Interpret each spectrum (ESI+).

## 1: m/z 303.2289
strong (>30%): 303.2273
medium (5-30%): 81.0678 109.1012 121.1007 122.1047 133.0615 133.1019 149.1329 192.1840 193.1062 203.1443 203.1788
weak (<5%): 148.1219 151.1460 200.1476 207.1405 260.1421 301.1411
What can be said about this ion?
Composition C18H32NaO2+; not identified further. This ion alone may not settle the call. Estimated probability 0.97. Elutes at 7.1 min.
Peaks:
  m/z 109.1012 C8H13+ (C10H19NaO2 lost)
  m/z 121.1007 C9H13+ (C9H19NaO2 lost)
  m/z 133.0615 C7H10NaO+ (C11H22O lost)
  m/z 149.1329 C11H17+ (C7H15NaO2 lost)
  m/z 203.1788 C15H23+ (C3H9NaO2 lost)
  m/z 303.2273 C18H32NaO2+ precursor

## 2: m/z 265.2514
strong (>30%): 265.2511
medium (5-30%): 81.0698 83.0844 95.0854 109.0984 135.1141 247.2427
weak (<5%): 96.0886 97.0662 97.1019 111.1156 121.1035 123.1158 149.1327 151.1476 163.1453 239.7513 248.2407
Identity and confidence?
Composition C18H33O+; not identified further. Class: Fatty Acyls. May be an in-source fragment. Estimated probability 1.00. Elutes at 7.1 min.
Peaks:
  m/z 81.0698 C6H9+ (C12H24O lost)
  m/z 83.0844 C6H11+ (C12H22O lost)
  m/z 95.0854 C7H11+ (C11H22O lost)
  m/z 97.1019 C7H13+ (C11H20O lost)
  m/z 111.1156 C8H15+ (C10H18O lost)
  m/z 123.1158 C9H15+ (C9H18O lost)
  m/z 149.1327 C11H17+ (C7H16O lost)
  m/z 151.1476 C11H19+ (C7H14O lost)
  m/z 247.2427 C18H31+ (H2O lost)
  m/z 265.2511 C18H33O+ precursor

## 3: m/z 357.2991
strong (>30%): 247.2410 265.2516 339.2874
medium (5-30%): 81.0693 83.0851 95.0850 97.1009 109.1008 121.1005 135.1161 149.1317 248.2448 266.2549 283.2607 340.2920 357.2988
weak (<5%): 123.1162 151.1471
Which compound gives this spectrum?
[M+H]+ of MG 18:1, C21H40O4; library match, given at the level the spectrum supports. Double-bond position and branching are not determined. (monoacylglycerol). Elutes at 7.1 min.
Peaks:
  m/z 81.0693 C6H9+
  m/z 83.0851 C6H11+
  m/z 95.0850 C7H11+
  m/z 97.1009 C7H13+
  m/z 109.1008 C8H13+
  m/z 121.1005 C9H13+
  m/z 123.1162 C9H15+
  m/z 135.1161 C10H15+
  m/z 149.1317 C11H17+
  m/z 151.1471 C11H19+
  m/z 247.2410 C18H31+ (C3H10O4 lost)
  m/z 265.2516 C18H33O+ (C3H8O3 lost)
  m/z 283.2607 C18H35O2+ (C3H6O2 lost)
  m/z 339.2874 C21H39O3+ (H2O lost)
  m/z 357.2988 C21H41O4+ precursor

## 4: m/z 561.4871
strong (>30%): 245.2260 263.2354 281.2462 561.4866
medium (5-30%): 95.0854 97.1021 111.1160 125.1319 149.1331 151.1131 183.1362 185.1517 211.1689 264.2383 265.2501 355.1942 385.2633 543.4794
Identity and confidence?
Composition C36H65O4+; not identified further. Class: Fatty Acyls. Estimated probability 1.00. Elutes at 7.3 min.
Peaks:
  m/z 95.0854 C7H11+
  m/z 111.1160 C8H15+
  m/z 125.1319 C9H17+
  m/z 183.1362 C11H19O2+
  m/z 185.1517 C11H21O2+
  m/z 211.1689 C13H23O2+
  m/z 245.2260 C18H29+
  m/z 263.2354 C18H31O+
  m/z 265.2501 C18H33O+
  m/z 281.2462 C18H33O2+
  m/z 561.4866 C36H65O4+ precursor

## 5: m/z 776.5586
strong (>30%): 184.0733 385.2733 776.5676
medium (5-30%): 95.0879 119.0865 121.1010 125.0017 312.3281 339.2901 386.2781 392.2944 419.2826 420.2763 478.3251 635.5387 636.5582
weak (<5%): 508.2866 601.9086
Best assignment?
Composition C45H79NO7P+; not identified further. Class: Glycerophospholipids. Estimated probability 0.96. Elutes at 7.3 min.
Peaks:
  m/z 121.1010 C9H13+
  m/z 184.0733 C5H15NO4P+
  m/z 385.2733 C25H37O3+
  m/z 392.2944 C27H38NO+
  m/z 478.3251 C24H49NO6P+
  m/z 635.5387 C43H71O3+ (C2H8NO4P lost)

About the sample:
Source: Mus musculus
Acquired on: maXis
Health: autism spectrum disorder model
Data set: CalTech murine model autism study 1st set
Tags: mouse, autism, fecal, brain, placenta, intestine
